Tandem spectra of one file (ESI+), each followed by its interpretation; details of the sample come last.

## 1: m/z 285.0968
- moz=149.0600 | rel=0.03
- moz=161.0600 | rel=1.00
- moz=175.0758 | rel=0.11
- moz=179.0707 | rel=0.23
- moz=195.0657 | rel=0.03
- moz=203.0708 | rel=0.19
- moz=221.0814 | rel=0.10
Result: Composition C13H17O7+; not identified further. Retention time: 611 s.
Fragment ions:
  161.0600: C10H9O2+ (loss of C3H8O5)
  175.0758: C11H11O2+ (loss of C2H6O5)
  179.0707: C10H11O3+ (loss of C3H6O4)
  203.0708: C12H11O3+ (loss of CH6O4)
  221.0814: C12H13O4+ (loss of CH2O2 + H2O)

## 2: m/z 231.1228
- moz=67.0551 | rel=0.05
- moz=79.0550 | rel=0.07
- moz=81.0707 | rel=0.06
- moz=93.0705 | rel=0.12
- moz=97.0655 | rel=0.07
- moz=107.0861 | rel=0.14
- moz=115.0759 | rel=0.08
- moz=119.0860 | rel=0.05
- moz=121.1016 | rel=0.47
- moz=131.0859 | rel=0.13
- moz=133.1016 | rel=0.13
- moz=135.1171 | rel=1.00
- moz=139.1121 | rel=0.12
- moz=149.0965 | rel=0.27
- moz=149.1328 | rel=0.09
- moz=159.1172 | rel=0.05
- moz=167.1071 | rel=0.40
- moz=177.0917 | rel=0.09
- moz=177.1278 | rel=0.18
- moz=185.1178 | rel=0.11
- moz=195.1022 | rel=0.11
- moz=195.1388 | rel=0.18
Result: Ion C11H19O5+, likely [M+H]+ of C11H18O5; structure open. Retention time: 610 s.
Fragment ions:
  67.0551: C5H7+ (loss of C6H12O5)
  79.0550: C6H7+ (loss of C5H12O5)
  81.0707: C6H9+ (loss of C5H10O5)
  93.0705: C7H9+ (loss of C4H10O5)
  97.0655: C6H9O+ (loss of C5H10O4)
  107.0861: C8H11+ (loss of C3H8O5)
  115.0759: C6H11O2+ (loss of C5H8O3)
  119.0860: C9H11+ (loss of C2H8O5)
  121.1016: C9H13+ (loss of C2H6O5)
  131.0859: C10H11+ (loss of CH8O5)
  133.1016: C10H13+ (loss of CH6O5)
  135.1171: C10H15+ (loss of CH4O5)
  139.1121: C9H15O+ (loss of C2H4O4)
  149.0965: C10H13O+ (loss of CH6O4)
  167.1071: C10H15O2+ (loss of CH2O2 + H2O)
  177.0917: C11H13O2+ (loss of 3 H2O)
  185.1178: C10H17O3+ (loss of CH2O2)
  195.1022: C11H15O3+ (loss of 2 H2O)

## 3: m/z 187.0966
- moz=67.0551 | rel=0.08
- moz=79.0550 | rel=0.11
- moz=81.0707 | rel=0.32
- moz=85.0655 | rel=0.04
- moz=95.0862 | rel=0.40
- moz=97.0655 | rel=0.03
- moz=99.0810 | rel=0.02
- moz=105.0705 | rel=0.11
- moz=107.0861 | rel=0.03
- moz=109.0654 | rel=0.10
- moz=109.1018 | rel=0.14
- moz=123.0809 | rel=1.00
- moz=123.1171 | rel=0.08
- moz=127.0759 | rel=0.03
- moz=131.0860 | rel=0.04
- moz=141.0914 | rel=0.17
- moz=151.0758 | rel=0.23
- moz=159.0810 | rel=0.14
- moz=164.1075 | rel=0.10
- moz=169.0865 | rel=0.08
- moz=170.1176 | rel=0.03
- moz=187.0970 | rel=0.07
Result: Ion C9H15O4+, likely [M+H]+ of C9H14O4; structure open. Retention time: 615 s.
Fragment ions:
  67.0551: C5H7+ (loss of C4H8O4)
  79.0550: C6H7+ (loss of C3H8O4)
  81.0707: C6H9+ (loss of C3H6O4)
  95.0862: C7H11+ (loss of C2H4O4)
  105.0705: C8H9+ (loss of CH6O4)
  109.0654: C7H9O+ (loss of C2H6O3)
  109.1018: C8H13+ (loss of CH2O4)
  123.0809: C8H11O+ (loss of CH2O2 + H2O)
  141.0914: C8H13O2+ (loss of CH2O2)
  151.0758: C9H11O2+ (loss of 2 H2O)
  169.0865: C9H13O3+ (loss of H2O)
  187.0970: C9H15O4+ precursor

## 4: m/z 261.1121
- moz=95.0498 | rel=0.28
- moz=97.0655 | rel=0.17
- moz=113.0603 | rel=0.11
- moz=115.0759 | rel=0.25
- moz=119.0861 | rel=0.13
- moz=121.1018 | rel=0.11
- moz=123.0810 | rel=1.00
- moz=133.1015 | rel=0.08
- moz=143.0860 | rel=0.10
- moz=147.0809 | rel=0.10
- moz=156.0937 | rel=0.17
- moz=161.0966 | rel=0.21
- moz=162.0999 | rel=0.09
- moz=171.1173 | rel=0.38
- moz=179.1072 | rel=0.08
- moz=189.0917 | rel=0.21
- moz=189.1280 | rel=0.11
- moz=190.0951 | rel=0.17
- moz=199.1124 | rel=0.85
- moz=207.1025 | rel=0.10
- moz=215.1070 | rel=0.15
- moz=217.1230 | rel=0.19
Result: Formula only (level 4): ion C15H17O4+; adduct uncertain. Retention time: 612 s.
Fragment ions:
  95.0498: C6H7O+ (loss of C9H10O3)
  97.0655: C6H9O+ (loss of C9H8O3)
  113.0603: C6H9O2+ (loss of C9H8O2)
  115.0759: C6H11O2+ (loss of C9H6O2)
  119.0861: C9H11+ (loss of C6H6O4)
  121.1018: C9H13+ (loss of C6H4O4)
  123.0810: C8H11O+ (loss of C7H6O3)
  133.1015: C10H13+ (loss of C5H4O4)
  143.0860: C11H11+ (loss of C4H6O4)
  147.0809: C10H11O+ (loss of C5H6O3)
  156.0937: C12H12+•
  161.0966: C11H13O+ (loss of C4H4O3)
  171.1173: C13H15+ (loss of C2H2O4)
  179.1072: C11H15O2+ (loss of C4H2O2)
  189.0917: C12H13O2+ (loss of C3H4O2)
  189.1280: C13H17O+ (loss of C2O3)
  199.1124: C14H15O+ (loss of CH2O3)
  207.1025: C12H15O3+ (loss of C3H2O)
  215.1070: C14H15O2+ (loss of CH2O2)
  217.1230: C14H17O2+ (loss of CO2)

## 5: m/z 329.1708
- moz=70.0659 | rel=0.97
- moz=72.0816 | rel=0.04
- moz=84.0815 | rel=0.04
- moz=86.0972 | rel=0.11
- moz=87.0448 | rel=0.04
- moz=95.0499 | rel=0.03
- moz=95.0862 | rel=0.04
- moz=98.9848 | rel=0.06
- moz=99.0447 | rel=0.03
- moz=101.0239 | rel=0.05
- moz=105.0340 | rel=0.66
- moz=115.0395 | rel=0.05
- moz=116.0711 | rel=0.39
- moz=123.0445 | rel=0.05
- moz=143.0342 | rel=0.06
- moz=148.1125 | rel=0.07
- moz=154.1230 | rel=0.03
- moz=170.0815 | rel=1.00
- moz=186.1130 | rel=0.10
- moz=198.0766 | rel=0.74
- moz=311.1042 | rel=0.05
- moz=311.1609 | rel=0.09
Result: Ion C15H25N2O6+, likely [M+H]+ of C15H24N2O6; structure open. Likely class: Carboxylic acids and derivatives. Retention time: 619 s.
Fragment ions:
  70.0659: C4H8N+
  84.0815: C5H10N+
  86.0972: C5H12N+
  95.0862: C7H11+
  101.0239: C4H5O3+
  105.0340: C7H5O+
  115.0395: C5H7O3+
  116.0711: C5H10NO2+
  123.0445: C7H7O2+
  143.0342: C6H7O4+ (loss of C9H18N2O2)
  148.1125: C10H14N+ (loss of C5H11NO6)
  170.0815: C8H12NO3+ (loss of C7H13NO3)
  186.1130: C9H16NO3+ (loss of C6H9NO3)
  198.0766: C9H12NO4+ (loss of C6H13NO2)
  311.1609: C15H23N2O5+ (loss of H2O)

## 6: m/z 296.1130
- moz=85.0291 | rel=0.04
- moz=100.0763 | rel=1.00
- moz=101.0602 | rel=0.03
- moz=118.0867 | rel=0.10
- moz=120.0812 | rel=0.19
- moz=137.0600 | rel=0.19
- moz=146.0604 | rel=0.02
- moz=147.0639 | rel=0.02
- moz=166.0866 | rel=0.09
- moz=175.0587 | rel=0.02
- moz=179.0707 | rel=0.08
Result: Ion C14H18NO6+, likely [M+H]+ of C14H17NO6; structure open. Retention time: 620 s.
Fragment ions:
  100.0763: C5H10NO+ (loss of C9H8O5)
  118.0867: C5H12NO2+ (loss of C9H6O4)
  120.0812: C8H10N+ (loss of C6H8O6)
  137.0600: C8H9O2+ (loss of C6H9NO4)
  166.0866: C9H12NO2+ (loss of C5H6O4)
  179.0707: C10H11O3+ (loss of C4H7NO3)

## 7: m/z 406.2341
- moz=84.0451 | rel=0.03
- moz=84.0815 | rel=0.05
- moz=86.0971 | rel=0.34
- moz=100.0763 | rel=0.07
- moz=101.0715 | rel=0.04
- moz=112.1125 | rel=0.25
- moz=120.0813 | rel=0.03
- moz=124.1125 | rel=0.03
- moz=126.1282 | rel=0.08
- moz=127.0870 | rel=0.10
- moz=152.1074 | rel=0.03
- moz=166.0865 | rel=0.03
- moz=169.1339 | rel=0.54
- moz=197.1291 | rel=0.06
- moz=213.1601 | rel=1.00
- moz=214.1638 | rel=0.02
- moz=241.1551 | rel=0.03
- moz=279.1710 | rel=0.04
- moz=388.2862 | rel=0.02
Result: Ion C21H32N3O5+, likely [M+H]+ of C21H31N3O5; structure open. Retention time: 615 s.
Fragment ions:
  84.0815: C5H10N+
  86.0971: C5H12N+
  100.0763: C5H10NO+
  112.1125: C7H14N+
  126.1282: C8H16N+
  127.0870: C6H11N2O+
  169.1339: C9H17N2O+
  197.1291: C10H17N2O2+
  213.1601: C11H21N2O2+ (loss of C10H11NO3)
  279.1710: C15H23N2O3+ (loss of C6H9NO2)

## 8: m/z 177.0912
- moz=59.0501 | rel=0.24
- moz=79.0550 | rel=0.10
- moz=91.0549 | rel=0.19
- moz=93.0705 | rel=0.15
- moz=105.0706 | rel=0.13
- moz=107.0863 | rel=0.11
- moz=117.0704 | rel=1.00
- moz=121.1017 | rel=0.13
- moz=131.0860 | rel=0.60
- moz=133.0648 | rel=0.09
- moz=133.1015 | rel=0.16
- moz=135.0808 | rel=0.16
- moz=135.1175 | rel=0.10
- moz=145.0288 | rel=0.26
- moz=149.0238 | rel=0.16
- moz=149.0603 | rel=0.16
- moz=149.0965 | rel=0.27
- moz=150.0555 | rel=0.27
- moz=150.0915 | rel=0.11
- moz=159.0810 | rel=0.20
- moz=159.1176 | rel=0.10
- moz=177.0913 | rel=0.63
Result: Composition C11H13O2+; not identified further. Retention time: 616 s.
Fragment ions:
  59.0501: C3H7O+ (loss of C8H6O)
  79.0550: C6H7+ (loss of C5H6O2)
  91.0549: C7H7+ (loss of C4H6O2)
  93.0705: C7H9+ (loss of C4H4O2)
  105.0706: C8H9+ (loss of C3H4O2)
  107.0863: C8H11+ (loss of C3H2O2)
  117.0704: C9H9+ (loss of C2H4O2)
  121.1017: C9H13+ (loss of C2O2)
  131.0860: C10H11+ (loss of CH2O2)
  133.0648: C9H9O+ (loss of C2H4O)
  133.1015: C10H13+ (loss of CO2)
  135.0808: C9H11O+ (loss of C2H2O)
  149.0603: C9H9O2+ (loss of C2H4)
  149.0965: C10H13O+ (loss of CO)
  159.0810: C11H11O+ (loss of H2O)
  177.0913: C11H13O2+ precursor

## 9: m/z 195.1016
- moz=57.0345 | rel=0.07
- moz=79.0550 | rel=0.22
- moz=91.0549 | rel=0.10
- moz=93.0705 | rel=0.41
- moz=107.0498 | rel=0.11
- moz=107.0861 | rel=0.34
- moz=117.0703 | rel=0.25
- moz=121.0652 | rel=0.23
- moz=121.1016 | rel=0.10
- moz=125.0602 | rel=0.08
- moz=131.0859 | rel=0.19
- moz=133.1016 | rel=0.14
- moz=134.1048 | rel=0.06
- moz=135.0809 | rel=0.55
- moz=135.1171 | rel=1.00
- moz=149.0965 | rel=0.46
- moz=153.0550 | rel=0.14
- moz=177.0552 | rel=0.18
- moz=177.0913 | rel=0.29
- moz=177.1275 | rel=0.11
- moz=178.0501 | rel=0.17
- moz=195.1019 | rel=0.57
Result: Composition C11H15O3+; not identified further. Retention time: 613 s.
Fragment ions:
  57.0345: C3H5O+ (loss of C8H10O2)
  79.0550: C6H7+ (loss of C5H8O3)
  91.0549: C7H7+ (loss of C4H8O3)
  93.0705: C7H9+ (loss of C4H6O3)
  107.0498: C7H7O+ (loss of C4H8O2)
  107.0861: C8H11+ (loss of C3H4O3)
  117.0703: C9H9+ (loss of C2H6O3)
  121.0652: C8H9O+ (loss of C3H6O2)
  121.1016: C9H13+ (loss of C2H2O3)
  125.0602: C7H9O2+ (loss of C4H6O)
  131.0859: C10H11+ (loss of CH2O2 + H2O)
  133.1016: C10H13+ (loss of CH2O3)
  135.0809: C9H11O+ (loss of C2H4O2)
  149.0965: C10H13O+ (loss of CH2O2)
  153.0550: C8H9O3+ (loss of C3H6)
  177.0913: C11H13O2+ (loss of H2O)
  195.1019: C11H15O3+ precursor

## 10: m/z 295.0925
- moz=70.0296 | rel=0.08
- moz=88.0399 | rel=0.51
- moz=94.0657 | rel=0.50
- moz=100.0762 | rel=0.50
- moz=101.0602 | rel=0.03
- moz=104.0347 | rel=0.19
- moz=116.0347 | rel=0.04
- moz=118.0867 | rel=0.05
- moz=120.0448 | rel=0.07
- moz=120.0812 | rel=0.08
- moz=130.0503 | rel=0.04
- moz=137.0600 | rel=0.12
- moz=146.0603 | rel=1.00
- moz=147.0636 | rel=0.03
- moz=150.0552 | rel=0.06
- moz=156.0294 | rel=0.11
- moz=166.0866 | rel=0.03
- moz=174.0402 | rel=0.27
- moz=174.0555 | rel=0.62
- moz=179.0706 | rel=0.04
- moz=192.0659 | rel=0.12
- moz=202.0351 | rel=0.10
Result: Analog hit: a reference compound | CC(=O)NC(CC(=O)c1ccccc1N)C(=O)O | [M+H]+ | delta +43.9898 | +CO2. Formula C13H14N2O6, [M+H]+. Most simply a carboxyl group added, position undetermined. Treat the relationship as a lead only. Retention time: 618 s.
Fragment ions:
  70.0296: C3H4NO+
  88.0399: C3H6NO2+
  94.0657: C6H8N+
  104.0347: C3H6NO3+ (loss of C10H9NO3)
  116.0347: C4H6NO3+ (loss of C9H9NO3)
  120.0448: C7H6NO+ (loss of C6H9NO5)
  130.0503: C5H8NO3+ (loss of C8H7NO3)
  137.0600: C8H9O2+ (loss of C5H6N2O4)
  146.0603: C9H8NO+ (loss of C4H7NO5)
  150.0552: C8H8NO2+ (loss of C5H7NO4)
  174.0402: C6H8NO5+ (loss of C7H7NO)
  174.0555: C10H8NO2+ (loss of C3H7NO4)
  192.0659: C10H10NO3+ (loss of C3H5NO3)
  202.0351: C7H8NO6+ (loss of C6H7N)

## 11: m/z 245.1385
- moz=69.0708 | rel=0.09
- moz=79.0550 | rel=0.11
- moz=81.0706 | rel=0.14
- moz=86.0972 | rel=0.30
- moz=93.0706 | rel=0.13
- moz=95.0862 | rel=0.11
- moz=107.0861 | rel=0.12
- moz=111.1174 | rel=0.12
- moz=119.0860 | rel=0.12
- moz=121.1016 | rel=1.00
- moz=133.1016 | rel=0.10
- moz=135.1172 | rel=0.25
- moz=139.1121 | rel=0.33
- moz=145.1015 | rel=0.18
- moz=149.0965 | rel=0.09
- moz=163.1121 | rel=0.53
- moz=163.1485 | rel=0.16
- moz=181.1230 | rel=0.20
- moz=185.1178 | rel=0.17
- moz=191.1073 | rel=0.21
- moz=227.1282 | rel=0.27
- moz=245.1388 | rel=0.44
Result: Ion C12H21O5+; neutral C12H20O5, RDBE 3; structure open. Retention time: 620 s.
Fragment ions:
  69.0708: C5H9+ (loss of C7H12O5)
  79.0550: C6H7+ (loss of C6H14O5)
  81.0706: C6H9+ (loss of C6H12O5)
  93.0706: C7H9+ (loss of C5H12O5)
  95.0862: C7H11+ (loss of C5H10O5)
  107.0861: C8H11+ (loss of C4H10O5)
  111.1174: C8H15+ (loss of C4H6O5)
  119.0860: C9H11+ (loss of C3H10O5)
  121.1016: C9H13+ (loss of C3H8O5)
  133.1016: C10H13+ (loss of C2H8O5)
  135.1172: C10H15+ (loss of C2H6O5)
  139.1121: C9H15O+ (loss of C3H6O4)
  145.1015: C11H13+ (loss of CH8O5)
  149.0965: C10H13O+ (loss of C2H8O4)
  163.1121: C11H15O+ (loss of CH6O4)
  181.1230: C11H17O2+ (loss of CH2O2 + H2O)
  185.1178: C10H17O3+ (loss of C2H4O2)
  191.1073: C12H15O2+ (loss of 3 H2O)
  227.1282: C12H19O4+ (loss of H2O)
  245.1388: C12H21O5+ precursor

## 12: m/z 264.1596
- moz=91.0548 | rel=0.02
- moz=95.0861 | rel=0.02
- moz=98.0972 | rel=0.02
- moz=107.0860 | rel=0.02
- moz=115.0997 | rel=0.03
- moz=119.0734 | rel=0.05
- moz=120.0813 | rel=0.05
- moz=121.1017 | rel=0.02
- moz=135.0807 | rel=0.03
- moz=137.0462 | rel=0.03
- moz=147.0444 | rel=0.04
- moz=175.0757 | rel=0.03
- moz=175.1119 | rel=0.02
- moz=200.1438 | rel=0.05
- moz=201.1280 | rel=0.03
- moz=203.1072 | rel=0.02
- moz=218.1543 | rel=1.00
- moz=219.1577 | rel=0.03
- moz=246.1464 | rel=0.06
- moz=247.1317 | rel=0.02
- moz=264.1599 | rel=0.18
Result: Ion C15H22NO3+, likely [M+H]+ of C15H21NO3; structure open. Likely class: Carboxylic acids and derivatives. Retention time: 621 s.
Fragment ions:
  120.0813: C8H10N+ (loss of C7H12O3)
  200.1438: C14H18N+ (loss of CH2O2 + H2O)
  218.1543: C14H20NO+ (loss of CH2O2)
  264.1599: C15H22NO3+ precursor

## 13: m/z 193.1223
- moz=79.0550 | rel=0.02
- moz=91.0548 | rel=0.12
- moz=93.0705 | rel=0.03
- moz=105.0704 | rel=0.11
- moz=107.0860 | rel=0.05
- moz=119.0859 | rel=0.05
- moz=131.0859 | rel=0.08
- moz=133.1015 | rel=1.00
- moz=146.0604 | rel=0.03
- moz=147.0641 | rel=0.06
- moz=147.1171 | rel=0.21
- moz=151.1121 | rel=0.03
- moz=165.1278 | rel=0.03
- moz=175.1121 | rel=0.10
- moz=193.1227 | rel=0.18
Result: Composition C12H17O2+; not identified further. Retention time: 622 s.
Fragment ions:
  91.0548: C7H7+ (loss of C5H10O2)
  105.0704: C8H9+ (loss of C4H8O2)
  107.0860: C8H11+ (loss of C4H6O2)
  119.0859: C9H11+ (loss of C3H6O2)
  131.0859: C10H11+ (loss of C2H6O2)
  133.1015: C10H13+ (loss of C2H4O2)
  147.1171: C11H15+ (loss of CH2O2)
  175.1121: C12H15O+ (loss of H2O)
  193.1227: C12H17O2+ precursor

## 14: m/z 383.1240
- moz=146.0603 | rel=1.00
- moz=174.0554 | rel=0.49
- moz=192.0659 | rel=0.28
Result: Composition C20H19N2O6+; not identified further. Likely class: Indoles and derivatives. Retention time: 610 s.
Fragment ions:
  146.0603: C9H8NO+
  174.0554: C10H8NO2+
  192.0659: C10H10NO3+ (loss of C10H9NO3)

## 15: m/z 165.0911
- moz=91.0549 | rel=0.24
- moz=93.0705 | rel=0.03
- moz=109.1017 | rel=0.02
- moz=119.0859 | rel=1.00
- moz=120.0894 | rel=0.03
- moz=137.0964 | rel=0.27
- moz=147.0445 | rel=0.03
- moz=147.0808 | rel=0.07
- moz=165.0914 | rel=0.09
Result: Composition C10H13O2+; not identified further. Retention time: 623 s.
Fragment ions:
  91.0549: C7H7+ (loss of C3H6O2)
  119.0859: C9H11+ (loss of CH2O2)
  137.0964: C9H13O+ (loss of CO)
  147.0808: C10H11O+ (loss of H2O)
  165.0914: C10H13O2+ precursor

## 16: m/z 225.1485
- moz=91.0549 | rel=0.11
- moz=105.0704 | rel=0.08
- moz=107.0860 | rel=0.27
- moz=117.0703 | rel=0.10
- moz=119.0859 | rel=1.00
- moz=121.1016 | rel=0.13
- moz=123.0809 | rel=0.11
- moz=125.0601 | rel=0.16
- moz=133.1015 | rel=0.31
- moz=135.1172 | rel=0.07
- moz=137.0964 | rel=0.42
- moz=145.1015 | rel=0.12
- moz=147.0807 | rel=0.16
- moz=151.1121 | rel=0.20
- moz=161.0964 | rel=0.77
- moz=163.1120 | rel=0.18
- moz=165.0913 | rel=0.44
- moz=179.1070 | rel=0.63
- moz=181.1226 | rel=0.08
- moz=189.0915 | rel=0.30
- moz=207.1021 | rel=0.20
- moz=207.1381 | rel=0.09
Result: Ion C13H21O3+, likely [M+H]+ of C13H20O3; structure open. Retention time: 621 s.
Fragment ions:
  91.0549: C7H7+ (loss of C6H14O3)
  105.0704: C8H9+ (loss of C5H12O3)
  107.0860: C8H11+ (loss of C5H10O3)
  117.0703: C9H9+ (loss of C4H12O3)
  119.0859: C9H11+ (loss of C4H10O3)
  121.1016: C9H13+ (loss of C4H8O3)
  123.0809: C8H11O+ (loss of C5H10O2)
  125.0601: C7H9O2+ (loss of C6H12O)
  133.1015: C10H13+ (loss of C3H8O3)
  135.1172: C10H15+ (loss of C3H6O3)
  137.0964: C9H13O+ (loss of C4H8O2)
  145.1015: C11H13+ (loss of C2H8O3)
  147.0807: C10H11O+ (loss of C3H10O2)
  151.1121: C10H15O+ (loss of C3H6O2)
  161.0964: C11H13O+ (loss of C2H8O2)
  163.1120: C11H15O+ (loss of C2H6O2)
  165.0913: C10H13O2+ (loss of C3H8O)
  179.1070: C11H15O2+ (loss of C2H6O)
  181.1226: C11H17O2+ (loss of C2H4O)
  207.1381: C13H19O2+ (loss of H2O)

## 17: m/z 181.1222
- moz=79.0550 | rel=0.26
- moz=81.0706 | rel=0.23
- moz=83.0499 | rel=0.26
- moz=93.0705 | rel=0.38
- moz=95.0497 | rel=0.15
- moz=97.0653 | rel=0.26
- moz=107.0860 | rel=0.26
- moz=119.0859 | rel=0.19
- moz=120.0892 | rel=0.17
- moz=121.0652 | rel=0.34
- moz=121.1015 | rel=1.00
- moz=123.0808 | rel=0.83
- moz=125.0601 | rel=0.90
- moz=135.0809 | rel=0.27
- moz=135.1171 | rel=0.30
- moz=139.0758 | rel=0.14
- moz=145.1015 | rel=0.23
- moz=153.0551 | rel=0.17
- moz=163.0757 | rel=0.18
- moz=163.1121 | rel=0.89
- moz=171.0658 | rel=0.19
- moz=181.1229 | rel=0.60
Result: Composition C11H17O2+; not identified further. Co-elutes with scan 11, which gives this ion as a fragment: possibly formed in the source. Retention time: 622 s.
Fragment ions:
  79.0550: C6H7+ (loss of C5H10O2)
  81.0706: C6H9+ (loss of C5H8O2)
  83.0499: C5H7O+ (loss of C6H10O)
  93.0705: C7H9+ (loss of C4H8O2)
  95.0497: C6H7O+ (loss of C5H10O)
  97.0653: C6H9O+ (loss of C5H8O)
  107.0860: C8H11+ (loss of C3H6O2)
  119.0859: C9H11+ (loss of C2H6O2)
  121.0652: C8H9O+ (loss of C3H8O)
  121.1015: C9H13+ (loss of C2H4O2)
  123.0808: C8H11O+ (loss of C3H6O)
  125.0601: C7H9O2+ (loss of C4H8)
  135.0809: C9H11O+ (loss of C2H6O)
  135.1171: C10H15+ (loss of CH2O2)
  139.0758: C8H11O2+ (loss of C3H6)
  145.1015: C11H13+ (loss of 2 H2O)
  163.1121: C11H15O+ (loss of H2O)
  181.1229: C11H17O2+ precursor

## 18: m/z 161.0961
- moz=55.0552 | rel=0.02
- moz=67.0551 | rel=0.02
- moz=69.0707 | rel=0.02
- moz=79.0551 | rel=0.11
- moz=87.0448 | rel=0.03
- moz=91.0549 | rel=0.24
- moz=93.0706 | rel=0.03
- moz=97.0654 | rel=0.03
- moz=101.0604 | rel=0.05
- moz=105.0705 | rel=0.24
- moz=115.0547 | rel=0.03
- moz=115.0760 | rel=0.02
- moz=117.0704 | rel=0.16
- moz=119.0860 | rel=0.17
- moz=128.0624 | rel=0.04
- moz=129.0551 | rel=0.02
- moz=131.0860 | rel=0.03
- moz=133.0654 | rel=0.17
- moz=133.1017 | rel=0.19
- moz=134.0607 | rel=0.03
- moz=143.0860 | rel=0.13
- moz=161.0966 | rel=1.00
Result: Composition C11H13O+; not identified further. Retention time: 614 s.
Fragment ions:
  55.0552: C4H7+ (loss of C7H6O)
  67.0551: C5H7+ (loss of C6H6O)
  69.0707: C5H9+ (loss of C6H4O)
  79.0551: C6H7+ (loss of C5H6O)
  91.0549: C7H7+ (loss of C4H6O)
  93.0706: C7H9+ (loss of C4H4O)
  97.0654: C6H9O+ (loss of C5H4)
  105.0705: C8H9+ (loss of C3H4O)
  115.0547: C9H7+ (loss of C2H6O)
  117.0704: C9H9+ (loss of C2H4O)
  119.0860: C9H11+ (loss of C2H2O)
  128.0624: C10H8+•
  131.0860: C10H11+ (loss of CH2O)
  133.0654: C9H9O+ (loss of C2H4)
  133.1017: C10H13+ (loss of CO)
  143.0860: C11H11+ (loss of H2O)
  161.0966: C11H13O+ precursor

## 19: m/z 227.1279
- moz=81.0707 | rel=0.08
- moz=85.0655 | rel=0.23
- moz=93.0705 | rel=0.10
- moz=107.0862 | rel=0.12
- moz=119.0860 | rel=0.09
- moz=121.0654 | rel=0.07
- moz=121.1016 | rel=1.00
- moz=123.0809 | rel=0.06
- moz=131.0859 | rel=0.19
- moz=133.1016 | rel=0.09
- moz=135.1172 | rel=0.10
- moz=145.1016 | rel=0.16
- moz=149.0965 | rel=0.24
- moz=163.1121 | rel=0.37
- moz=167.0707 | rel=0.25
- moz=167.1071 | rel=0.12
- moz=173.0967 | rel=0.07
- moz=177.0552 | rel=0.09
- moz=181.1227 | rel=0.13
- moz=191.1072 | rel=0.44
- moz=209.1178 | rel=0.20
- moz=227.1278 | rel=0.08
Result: Composition C12H19O4+; not identified further. Retention time: 620 s.
Fragment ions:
  81.0707: C6H9+ (loss of C6H10O4)
  85.0655: C5H9O+ (loss of C7H10O3)
  93.0705: C7H9+ (loss of C5H10O4)
  107.0862: C8H11+ (loss of C4H8O4)
  119.0860: C9H11+ (loss of C3H8O4)
  121.0654: C8H9O+ (loss of C4H10O3)
  121.1016: C9H13+ (loss of C3H6O4)
  123.0809: C8H11O+ (loss of C4H8O3)
  131.0859: C10H11+ (loss of C2H8O4)
  133.1016: C10H13+ (loss of C2H6O4)
  135.1172: C10H15+ (loss of C2H4O4)
  145.1016: C11H13+ (loss of CH6O4)
  149.0965: C10H13O+ (loss of C2H6O3)
  163.1121: C11H15O+ (loss of CH2O2 + H2O)
  167.0707: C9H11O3+ (loss of C3H8O)
  167.1071: C10H15O2+ (loss of C2H4O2)
  173.0967: C12H13O+ (loss of 3 H2O)
  181.1227: C11H17O2+ (loss of CH2O2)
  191.1072: C12H15O2+ (loss of 2 H2O)
  209.1178: C12H17O3+ (loss of H2O)
  227.1278: C12H19O4+ precursor

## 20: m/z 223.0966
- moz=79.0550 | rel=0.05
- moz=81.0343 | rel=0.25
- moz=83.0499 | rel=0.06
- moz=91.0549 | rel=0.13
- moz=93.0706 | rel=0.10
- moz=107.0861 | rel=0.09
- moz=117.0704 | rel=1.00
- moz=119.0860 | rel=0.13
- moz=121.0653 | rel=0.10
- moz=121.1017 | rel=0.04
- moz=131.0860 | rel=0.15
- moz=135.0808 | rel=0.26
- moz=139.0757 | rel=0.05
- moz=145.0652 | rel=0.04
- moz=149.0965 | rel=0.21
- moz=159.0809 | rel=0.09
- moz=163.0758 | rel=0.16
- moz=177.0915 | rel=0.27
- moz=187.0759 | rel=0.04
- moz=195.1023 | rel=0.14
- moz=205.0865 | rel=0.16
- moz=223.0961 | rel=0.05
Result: Composition C12H15O4+; not identified further. Retention time: 613 s.
Fragment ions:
  79.0550: C6H7+ (loss of C6H8O4)
  81.0343: C5H5O+ (loss of C7H10O3)
  83.0499: C5H7O+ (loss of C7H8O3)
  91.0549: C7H7+ (loss of C5H8O4)
  93.0706: C7H9+ (loss of C5H6O4)
  107.0861: C8H11+ (loss of C4H4O4)
  117.0704: C9H9+ (loss of C3H6O4)
  119.0860: C9H11+ (loss of C3H4O4)
  121.0653: C8H9O+ (loss of C4H6O3)
  121.1017: C9H13+ (loss of C3H2O4)
  131.0860: C10H11+ (loss of C2H4O4)
  135.0808: C9H11O+ (loss of C3H4O3)
  139.0757: C8H11O2+ (loss of C4H4O2)
  149.0965: C10H13O+ (loss of C2H2O3)
  159.0809: C11H11O+ (loss of CH2O2 + H2O)
  163.0758: C10H11O2+ (loss of C2H4O2)
  177.0915: C11H13O2+ (loss of CH2O2)
  187.0759: C12H11O2+ (loss of 2 H2O)
  195.1023: C11H15O3+ (loss of CO)
  205.0865: C12H13O3+ (loss of H2O)
  223.0961: C12H15O4+ precursor

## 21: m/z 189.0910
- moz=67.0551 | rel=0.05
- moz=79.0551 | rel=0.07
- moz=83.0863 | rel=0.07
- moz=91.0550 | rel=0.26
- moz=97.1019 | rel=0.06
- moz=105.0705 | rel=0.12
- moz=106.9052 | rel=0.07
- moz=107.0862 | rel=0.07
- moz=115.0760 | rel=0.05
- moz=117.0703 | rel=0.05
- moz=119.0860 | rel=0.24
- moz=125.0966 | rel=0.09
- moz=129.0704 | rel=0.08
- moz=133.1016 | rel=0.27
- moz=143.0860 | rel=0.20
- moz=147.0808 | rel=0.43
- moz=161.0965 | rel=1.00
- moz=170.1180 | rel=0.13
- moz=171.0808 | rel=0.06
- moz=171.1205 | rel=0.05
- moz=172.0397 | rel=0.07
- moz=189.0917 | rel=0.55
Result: Composition C12H13O2+; not identified further. Retention time: 613 s.
Fragment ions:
  67.0551: C5H7+ (loss of C7H6O2)
  79.0551: C6H7+ (loss of C6H6O2)
  91.0550: C7H7+ (loss of C5H6O2)
  105.0705: C8H9+ (loss of C4H4O2)
  107.0862: C8H11+ (loss of C4H2O2)
  117.0703: C9H9+ (loss of C3H4O2)
  119.0860: C9H11+ (loss of C3H2O2)
  129.0704: C10H9+ (loss of C2H4O2)
  133.1016: C10H13+ (loss of C2O2)
  143.0860: C11H11+ (loss of CH2O2)
  147.0808: C10H11O+ (loss of C2H2O)
  161.0965: C11H13O+ (loss of CO)
  171.0808: C12H11O+ (loss of H2O)
  189.0917: C12H13O2+ precursor

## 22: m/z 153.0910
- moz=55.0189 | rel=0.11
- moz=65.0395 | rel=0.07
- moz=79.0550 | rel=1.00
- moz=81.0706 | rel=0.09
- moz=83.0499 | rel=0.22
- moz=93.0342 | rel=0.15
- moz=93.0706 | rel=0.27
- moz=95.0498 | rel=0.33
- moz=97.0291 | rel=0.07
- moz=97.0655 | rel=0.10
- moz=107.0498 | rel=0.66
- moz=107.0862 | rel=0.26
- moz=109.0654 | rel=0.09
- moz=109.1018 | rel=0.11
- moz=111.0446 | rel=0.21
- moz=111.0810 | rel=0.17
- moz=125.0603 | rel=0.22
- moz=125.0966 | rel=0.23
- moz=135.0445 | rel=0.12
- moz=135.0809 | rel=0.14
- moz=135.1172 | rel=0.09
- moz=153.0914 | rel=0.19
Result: Composition C9H13O2+; not identified further. Retention time: 612 s.
Fragment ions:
  55.0189: C3H3O+ (loss of C6H10O)
  65.0395: C5H5+ (loss of C4H8O2)
  79.0550: C6H7+ (loss of C3H6O2)
  81.0706: C6H9+ (loss of C3H4O2)
  83.0499: C5H7O+ (loss of C4H6O)
  93.0342: C6H5O+ (loss of C3H8O)
  93.0706: C7H9+ (loss of C2H4O2)
  95.0498: C6H7O+ (loss of C3H6O)
  97.0291: C5H5O2+ (loss of C4H8)
  97.0655: C6H9O+ (loss of C3H4O)
  107.0498: C7H7O+ (loss of C2H6O)
  107.0862: C8H11+ (loss of CH2O2)
  109.0654: C7H9O+ (loss of C2H4O)
  109.1018: C8H13+ (loss of CO2)
  111.0446: C6H7O2+ (loss of C3H6)
  111.0810: C7H11O+ (loss of C2H2O)
  125.0603: C7H9O2+ (loss of C2H4)
  125.0966: C8H13O+ (loss of CO)
  135.0809: C9H11O+ (loss of H2O)
  153.0914: C9H13O2+ precursor

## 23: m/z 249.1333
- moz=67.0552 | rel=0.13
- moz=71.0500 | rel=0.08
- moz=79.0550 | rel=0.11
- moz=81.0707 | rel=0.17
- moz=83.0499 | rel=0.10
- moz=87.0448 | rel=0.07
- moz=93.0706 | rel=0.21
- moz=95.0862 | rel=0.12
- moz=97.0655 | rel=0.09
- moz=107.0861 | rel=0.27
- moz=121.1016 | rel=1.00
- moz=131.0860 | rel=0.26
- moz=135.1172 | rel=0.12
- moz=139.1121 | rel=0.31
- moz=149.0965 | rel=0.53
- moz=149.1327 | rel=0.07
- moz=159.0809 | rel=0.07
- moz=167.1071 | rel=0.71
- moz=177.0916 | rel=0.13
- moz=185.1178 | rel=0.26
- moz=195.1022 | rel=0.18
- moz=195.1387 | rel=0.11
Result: Ion C11H21O6+, likely [M+H]+ of C11H20O6; structure open. Retention time: 611 s.
Fragment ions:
  67.0552: C5H7+ (loss of C6H14O6)
  71.0500: C4H7O+ (loss of C7H14O5)
  79.0550: C6H7+ (loss of C5H14O6)
  81.0707: C6H9+ (loss of C5H12O6)
  83.0499: C5H7O+ (loss of C6H14O5)
  87.0448: C4H7O2+ (loss of C7H14O4)
  93.0706: C7H9+ (loss of C4H12O6)
  95.0862: C7H11+ (loss of C4H10O6)
  97.0655: C6H9O+ (loss of C5H12O5)
  107.0861: C8H11+ (loss of C3H10O6)
  121.1016: C9H13+ (loss of C2H8O6)
  131.0860: C10H11+ (loss of CH10O6)
  135.1172: C10H15+ (loss of CH6O6)
  139.1121: C9H15O+ (loss of C2H6O5)
  149.0965: C10H13O+ (loss of CH8O5)
  159.0809: C11H11O+ (loss of H10O5)
  167.1071: C10H15O2+ (loss of CH6O4)
  177.0916: C11H13O2+ (loss of H8O4)
  185.1178: C10H17O3+ (loss of CH2O2 + H2O)
  195.1022: C11H15O3+ (loss of 3 H2O)
Candidates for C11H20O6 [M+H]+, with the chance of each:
  2,3-dihydroxyundecanedioic acid, O=C(O)CCCCCCCC(O)C(O)C(=O)O (0.42)
  none of these (0.58)

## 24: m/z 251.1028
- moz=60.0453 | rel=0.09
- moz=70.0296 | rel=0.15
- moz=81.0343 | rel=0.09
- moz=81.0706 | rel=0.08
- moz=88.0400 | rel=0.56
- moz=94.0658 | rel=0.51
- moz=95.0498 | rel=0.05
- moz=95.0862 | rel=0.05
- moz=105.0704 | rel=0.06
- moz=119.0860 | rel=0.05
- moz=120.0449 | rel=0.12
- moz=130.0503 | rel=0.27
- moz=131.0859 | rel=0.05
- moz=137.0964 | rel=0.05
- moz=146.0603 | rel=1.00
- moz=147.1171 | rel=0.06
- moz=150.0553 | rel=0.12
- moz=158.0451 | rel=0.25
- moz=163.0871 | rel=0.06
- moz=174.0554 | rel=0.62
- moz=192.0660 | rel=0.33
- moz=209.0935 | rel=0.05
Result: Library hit: CC(=O)NC(CC(=O)c1ccccc1N)C(=O)O; C12H14N2O4; [M+H]+. Regioisomers cannot be ruled out by MS2. Retention time: 623 s.
Fragment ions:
  60.0453: C2H6NO+ (loss of C10H9NO3)
  70.0296: C3H4NO+ (loss of C9H11NO3)
  81.0343: C5H5O+ (loss of C7H10N2O3)
  81.0706: C6H9+ (loss of C6H6N2O4)
  88.0400: C3H6NO2+ (loss of C9H9NO2)
  94.0658: C6H8N+ from *c1ccccc1N
  95.0498: C6H7O+ (loss of C6H8N2O3)
  95.0862: C7H11+ (loss of C5H4N2O4)
  105.0704: C8H9+ (loss of C4H6N2O4)
  119.0860: C9H11+ (loss of C3H4N2O4)
  120.0449: C7H6NO+ from *C(=O)c1ccccc1N
  130.0503: C5H8NO3+ from *CC(NC(C)=O)C(=O)O
  131.0859: C10H11+ (loss of C2H4N2O4)
  137.0964: C9H13O+ (loss of C3H2N2O3)
  146.0603: C9H8NO+ (loss of C3H7NO3)
  147.1171: C11H15+ (loss of CN2O4)
  150.0553: C8H8NO2+ (loss of C4H7NO2)
  158.0451: C6H8NO4+ from *C(=O)CC(NC(C)=O)C(=O)O
  163.0871: C9H11N2O+ (loss of C3H4O3)
  174.0554: C10H8NO2+ (loss of C2H7NO2)
  192.0660: C10H10NO3+ from *C(CC(=O)c1ccccc1N)C(=O)O
  209.0935: C10H13N2O3+ (loss of C2H2O)

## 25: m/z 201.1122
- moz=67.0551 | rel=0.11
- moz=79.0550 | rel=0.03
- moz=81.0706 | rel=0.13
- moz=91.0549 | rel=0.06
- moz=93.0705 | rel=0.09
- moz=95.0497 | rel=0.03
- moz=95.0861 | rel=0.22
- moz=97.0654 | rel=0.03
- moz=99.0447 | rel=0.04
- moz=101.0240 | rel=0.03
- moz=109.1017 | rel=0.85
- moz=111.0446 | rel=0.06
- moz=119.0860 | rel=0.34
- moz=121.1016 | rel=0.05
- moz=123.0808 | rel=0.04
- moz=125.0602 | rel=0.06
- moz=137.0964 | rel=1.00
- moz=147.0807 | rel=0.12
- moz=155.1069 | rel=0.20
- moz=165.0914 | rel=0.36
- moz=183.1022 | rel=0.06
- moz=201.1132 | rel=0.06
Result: Level 3: related to the [M+H]+ ion of Azelaic acid, O=C(O)CCCCCCCC(=O)O, with +C (+12.0000 Da). Ion C10H17O4+, neutral C10H16O4. The scaffold is a hypothesis. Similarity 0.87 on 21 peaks. Retention time: 614 s.
Fragment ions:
  67.0551: C5H7+ (loss of C5H10O4)
  79.0550: C6H7+ (loss of C4H10O4)
  81.0706: C6H9+ (loss of C4H8O4)
  91.0549: C7H7+ (loss of C3H10O4)
  93.0705: C7H9+ (loss of C3H8O4)
  95.0497: C6H7O+ (loss of C4H10O3)
  95.0861: C7H11+ (loss of C3H6O4)
  97.0654: C6H9O+ (loss of C4H8O3)
  99.0447: C5H7O2+ (loss of C5H10O2)
  109.1017: C8H13+ (loss of C2H4O4)
  119.0860: C9H11+ (loss of CH6O4)
  121.1016: C9H13+ (loss of CH4O4)
  123.0808: C8H11O+ (loss of C2H6O3)
  137.0964: C9H13O+ (loss of CH2O2 + H2O)
  147.0807: C10H11O+ (loss of 3 H2O)
  155.1069: C9H15O2+ (loss of CH2O2)
  165.0914: C10H13O2+ (loss of 2 H2O)
  183.1022: C10H15O3+ (loss of H2O)
  201.1132: C10H17O4+ precursor

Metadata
Organism: Mus musculus
Mass spectrometer: Q-Exactive
Study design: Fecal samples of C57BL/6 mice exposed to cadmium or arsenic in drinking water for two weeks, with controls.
Medium: drinking water
Material: feces
Strain: C57BL/6
Time: 2 weeks exposure
Method: nanoLC Q-Exactive positive DDA
Title: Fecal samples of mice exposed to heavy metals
